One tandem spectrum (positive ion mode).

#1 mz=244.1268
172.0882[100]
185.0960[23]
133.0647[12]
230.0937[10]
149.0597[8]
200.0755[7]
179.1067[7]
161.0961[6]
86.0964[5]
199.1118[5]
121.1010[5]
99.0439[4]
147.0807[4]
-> No confident match or formula. RT 2.4 min.

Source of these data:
Species: Rattus norvegicus
Mass spectrometer: Q Exactive
Sample metadata: material: feces
Study: ONR RatStudy
Keywords: Sleep Deprivation
